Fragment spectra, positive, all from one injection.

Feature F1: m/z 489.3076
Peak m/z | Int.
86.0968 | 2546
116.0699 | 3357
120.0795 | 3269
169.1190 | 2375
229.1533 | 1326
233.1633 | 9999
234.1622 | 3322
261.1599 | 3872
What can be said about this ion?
The ion is C26H41N4O5+. Class: Polypeptides. Confidence 1.00. tR 4.2 min.
Peaks:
- m/z 261.1599 C20H21+
- m/z 233.1633 C14H21N2O+
- m/z 229.1533 C11H21N2O3+
- m/z 120.0795 C8H10N+
- m/z 116.0699 C5H10NO2+
- m/z 86.0968 C5H12N+

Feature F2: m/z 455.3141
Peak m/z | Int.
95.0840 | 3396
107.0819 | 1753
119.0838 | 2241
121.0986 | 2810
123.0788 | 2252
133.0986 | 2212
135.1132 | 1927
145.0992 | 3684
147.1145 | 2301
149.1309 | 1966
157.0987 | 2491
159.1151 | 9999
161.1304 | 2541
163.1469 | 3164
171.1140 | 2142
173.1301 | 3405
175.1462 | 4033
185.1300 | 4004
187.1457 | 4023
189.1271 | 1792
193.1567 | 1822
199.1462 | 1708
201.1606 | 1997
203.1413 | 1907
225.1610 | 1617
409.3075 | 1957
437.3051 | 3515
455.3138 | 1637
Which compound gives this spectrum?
The ion is C29H43O4+. Confidence 0.99. tR 5.2 min.
Peaks:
- m/z 455.3138 precursor
- m/z 409.3075 C28H41O2+ (CH2O2 lost)
- m/z 225.1610 C17H21+
- m/z 203.1413 C14H19O+
- m/z 201.1606 C15H21+
- m/z 199.1462 C15H19+
- m/z 193.1567 C13H21O+
- m/z 189.1271 C13H17O+
- m/z 187.1457 C14H19+
- m/z 185.1300 C14H17+
- m/z 175.1462 C13H19+
- m/z 173.1301 C13H17+
- m/z 171.1140 C13H15+
- m/z 163.1469 C12H19+
- m/z 161.1304 C12H17+
- m/z 159.1151 C12H15+
- m/z 157.0987 C12H13+
- m/z 149.1309 C11H17+
- m/z 147.1145 C11H15+
- m/z 145.0992 C11H13+
- m/z 133.0986 C10H13+
- m/z 123.0788 C8H11O+
- m/z 121.0986 C9H13+
- m/z 119.0838 C9H11+
- m/z 95.0840 C7H11+

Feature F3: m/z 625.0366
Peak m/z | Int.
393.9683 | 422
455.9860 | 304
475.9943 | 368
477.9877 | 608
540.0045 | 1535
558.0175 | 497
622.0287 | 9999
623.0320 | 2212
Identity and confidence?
No annotation. tR 2.0 min.

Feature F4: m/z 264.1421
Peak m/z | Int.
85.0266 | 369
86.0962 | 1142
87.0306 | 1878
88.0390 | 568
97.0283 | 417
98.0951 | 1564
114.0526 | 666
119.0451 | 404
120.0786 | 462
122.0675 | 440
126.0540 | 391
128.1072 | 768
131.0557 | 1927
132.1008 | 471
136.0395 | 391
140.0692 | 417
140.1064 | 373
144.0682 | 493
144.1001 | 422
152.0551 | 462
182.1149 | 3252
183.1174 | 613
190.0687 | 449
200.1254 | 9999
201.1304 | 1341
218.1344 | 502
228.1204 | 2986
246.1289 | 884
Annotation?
C11H22NO6+; most likely C11H21NO6 as [M+H]+. No structure assigned. Class: Carboxylic acids and derivatives. Confidence 0.98. tR 0.4 min.
Peaks:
- m/z 246.1289 C11H20NO5+ (H2O lost)
- m/z 228.1204 C11H18NO4+ (2 H2O lost)
- m/z 218.1344 C10H20NO4+ (CH2O2 lost)
- m/z 200.1254 C10H18NO3+ (CH2O2 + H2O lost)
- m/z 190.0687 C7H12NO5+ (C4H10O lost)
- m/z 182.1149 C10H16NO2+ (CH6O4 lost)
- m/z 152.0551 C4H10NO5+
- m/z 144.1001 C7H14NO2+
- m/z 140.0692 C7H10NO2+
- m/z 132.1008 C6H14NO2+
- m/z 120.0786 C8H10N+
- m/z 114.0526 C5H8NO2+
- m/z 98.0951 C6H12N+
- m/z 97.0283 C5H5O2+
- m/z 88.0390 C3H6NO2+
- m/z 86.0962 C5H12N+
Ranked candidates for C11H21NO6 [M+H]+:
- CC(C)CC(NCC(=O)C(O)C(O)CO)C(=O)O 0.19
- CC(C)CC(NCC1(O)OCC(O)C1O)C(=O)O (in silico) 0.16
- something else 0.65

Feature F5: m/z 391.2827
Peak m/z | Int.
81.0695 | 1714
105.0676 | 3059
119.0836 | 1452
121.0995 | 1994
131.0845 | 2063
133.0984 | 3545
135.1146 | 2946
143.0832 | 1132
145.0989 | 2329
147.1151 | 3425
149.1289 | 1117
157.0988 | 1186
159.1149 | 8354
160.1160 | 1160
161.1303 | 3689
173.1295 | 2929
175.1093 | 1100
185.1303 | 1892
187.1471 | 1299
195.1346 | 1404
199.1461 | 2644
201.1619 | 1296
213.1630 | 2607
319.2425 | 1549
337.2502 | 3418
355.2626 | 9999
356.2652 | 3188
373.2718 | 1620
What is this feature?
C24H39O4+; most likely C24H38O4 as [M+H]+. No structure assigned. Class: Steroids and steroid derivatives. Confidence 0.81. tR 5.0 min.
Peaks:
- m/z 373.2718 C24H37O3+ (H2O lost)
- m/z 355.2626 C24H35O2+ (2 H2O lost)
- m/z 337.2502 C24H33O+ (3 H2O lost)
- m/z 213.1630 C16H21+
- m/z 201.1619 C15H21+
- m/z 199.1461 C15H19+
- m/z 195.1346 C12H19O2+
- m/z 187.1471 C14H19+
- m/z 185.1303 C14H17+
- m/z 175.1093 C12H15O+
- m/z 173.1295 C13H17+
- m/z 161.1303 C12H17+
- m/z 159.1149 C12H15+
- m/z 157.0988 C12H13+
- m/z 147.1151 C11H15+
- m/z 145.0989 C11H13+
- m/z 143.0832 C11H11+
- m/z 135.1146 C10H15+
- m/z 133.0984 C10H13+
- m/z 131.0845 C10H11+
- m/z 121.0995 C9H13+
- m/z 119.0836 C9H11+
- m/z 105.0676 C8H9+
- m/z 81.0695 C6H9+
Ranked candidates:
- CC(CCC(=O)O)C1CCC2C3CC(=O)C4CC(O)CCC4(C)C3CCC12C as [M+H]+ 0.16
- 3beta,7beta-Dihydroxychol-5-en-24-oic Acid, CC(CCC(=O)O)C1CCC2C3C(O)C=C4CC(O)CCC4(C)C3CCC12C as [M+H]+ 0.06
- Muricholic acid, CC(CCC(=O)O)C1CCC2C3C(O)C(O)C4CC(O)CCC4(C)C3CCC12C as [M+H-H2O]+ 0.04
- 12alpha-hydroxy-3-oxo-5beta-cholan-24-oate, CC(CCC(=O)O)C1CCC2C3CCC4CC(=O)CCC4(C)C3CC(O)C12C as [M+H]+ 0.04
- something else 0.70

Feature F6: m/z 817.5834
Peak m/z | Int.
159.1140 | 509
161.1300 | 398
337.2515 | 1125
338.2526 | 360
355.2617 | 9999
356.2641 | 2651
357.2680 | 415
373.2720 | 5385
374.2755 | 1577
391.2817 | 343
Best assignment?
The ion is C48H81O10+. Class: Steroids and steroid derivatives. Confidence 1.00. tR 4.8 min.
Peaks:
- m/z 373.2720 C24H37O3+
- m/z 355.2617 C24H35O2+
- m/z 337.2515 C24H33O+
- m/z 159.1140 C12H15+
Ranked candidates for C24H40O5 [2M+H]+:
- cholic acid, CC(CCC(=O)O)C1CCC2C3C(O)CC4CC(O)CCC4(C)C3CC(O)C12C 0.30
- something else 0.70

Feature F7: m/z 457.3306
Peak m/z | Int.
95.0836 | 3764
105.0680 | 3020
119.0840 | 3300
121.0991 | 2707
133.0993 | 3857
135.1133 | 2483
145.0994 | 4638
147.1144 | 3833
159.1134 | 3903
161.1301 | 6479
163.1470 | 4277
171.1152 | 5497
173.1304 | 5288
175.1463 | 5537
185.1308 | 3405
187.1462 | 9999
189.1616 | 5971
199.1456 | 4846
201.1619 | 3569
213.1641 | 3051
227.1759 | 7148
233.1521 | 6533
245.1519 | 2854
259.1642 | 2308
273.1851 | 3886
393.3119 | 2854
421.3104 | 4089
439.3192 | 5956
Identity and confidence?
Level 3: related to the [M+H-2H2O]+ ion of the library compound, CC(CCC(=O)O)C1CCC2C3C(O)C(C)C4CC(O)CCC4(C)C3CC(O)C12C, with +C4H6O (+70.0419 Da). That gives C29H45O4+. The scaffold is a hypothesis. tR 5.2 min.
Peaks:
- m/z 439.3192 C29H43O3+ (H2O lost)
- m/z 259.1642 C17H23O2+
- m/z 245.1519 C16H21O2+
- m/z 227.1759 C17H23+
- m/z 201.1619 C15H21+
- m/z 199.1456 C15H19+
- m/z 189.1616 C14H21+
- m/z 187.1462 C14H19+
- m/z 185.1308 C14H17+
- m/z 175.1463 C13H19+
- m/z 173.1304 C13H17+
- m/z 171.1152 C13H15+
- m/z 161.1301 C12H17+
- m/z 147.1144 C11H15+
- m/z 145.0994 C11H13+
- m/z 133.0993 C10H13+
- m/z 121.0991 C9H13+
- m/z 119.0840 C9H11+
- m/z 105.0680 C8H9+
- m/z 95.0836 C7H11+

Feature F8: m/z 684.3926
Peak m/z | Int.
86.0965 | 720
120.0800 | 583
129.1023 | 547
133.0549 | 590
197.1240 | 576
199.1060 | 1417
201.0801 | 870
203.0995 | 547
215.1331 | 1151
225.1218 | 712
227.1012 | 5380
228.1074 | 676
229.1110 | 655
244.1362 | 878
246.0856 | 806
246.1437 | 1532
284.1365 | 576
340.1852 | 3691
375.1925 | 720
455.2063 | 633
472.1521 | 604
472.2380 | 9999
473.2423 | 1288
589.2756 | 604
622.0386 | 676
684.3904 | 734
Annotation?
C31H54N7O10+; most likely C31H53N7O10 as [M+H]+. No structure assigned. Class: Carboxylic acids and derivatives. Confidence 0.96. tR 3.2 min.
Peaks:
- m/z 684.3904 precursor
- m/z 472.2380 C20H34N5O8+
- m/z 284.1365 C16H18N3O2+
- m/z 246.0856 C12H12N3O3+
- m/z 229.1110 C5H17N4O6+
- m/z 225.1218 C11H17N2O3+
- m/z 203.0995 C8H15N2O4+
- m/z 199.1060 C9H15N2O3+
- m/z 197.1240 C5H17N4O4+
- m/z 129.1023 C6H13N2O+
- m/z 120.0800 C8H10N+
- m/z 86.0965 C5H12N+

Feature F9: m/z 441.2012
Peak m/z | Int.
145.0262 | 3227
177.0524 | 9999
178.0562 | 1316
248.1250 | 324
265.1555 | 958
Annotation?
C24H28N2O6, [M+H]+: Diferuloyl putrescine or an isomer (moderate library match). COc1cc(C=CC(=O)NCCCCNC(=O)C=Cc2ccc(O)c(OC)c2)ccc1O. tR 4.1 min.
Peaks:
- m/z 265.1555 C19H21O+
- m/z 248.1250 C14H18NO3+
- m/z 177.0524 C10H9O3+
- m/z 145.0262 C9H5O2+

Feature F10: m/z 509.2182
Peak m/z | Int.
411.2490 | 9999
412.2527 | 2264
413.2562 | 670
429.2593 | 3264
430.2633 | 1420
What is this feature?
C24H38NaO8S+; most likely C24H38O8S as [M+Na]+. No structure assigned. Confidence 0.99. tR 4.5 min.
Peaks:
- m/z 429.2593 C24H38NaO5+ (SO3 lost)
- m/z 411.2490 C24H36NaO4+ (H2O4S lost)
Ranked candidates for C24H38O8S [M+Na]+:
- CC(CCC(=O)O)C1CCC2C3C(O)CC4CC(OS(=O)(=O)O)CCC4(C)C3CC(=O)C12C (in silico) 0.13
- CC(CCC(=O)O)C1CCC2C3C(OS(=O)(=O)O)CC4CC(=O)CCC4(C)C3CC(O)C12C 0.13
- CC(CCC(=O)O)C1CCC2C3C(=O)CC4CC(O)CCC4(C)C3CC(OS(=O)(=O)O)C12C (in silico) 0.03
- something else 0.71

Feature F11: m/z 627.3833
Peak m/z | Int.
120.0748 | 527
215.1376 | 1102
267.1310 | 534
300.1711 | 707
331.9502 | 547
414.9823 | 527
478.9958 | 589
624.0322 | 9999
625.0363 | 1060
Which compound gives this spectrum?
Unknown. tR 4.3 min.

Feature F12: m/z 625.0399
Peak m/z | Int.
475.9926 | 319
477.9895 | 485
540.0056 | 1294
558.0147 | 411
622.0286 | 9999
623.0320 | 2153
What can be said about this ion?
Not annotated. tR 1.7 min.

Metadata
Source: Mus musculus
Acquired on: maXis
Extract: 50% methanol
Genotype: ChAT-Cre
Material: cecal content
Treatment: DREADD stimulation
Method: C18 UHPLC maXis positive
Latitude and longitude as deposited: 34.15 N, 118.14 W
Time: post-injection day 10
Title: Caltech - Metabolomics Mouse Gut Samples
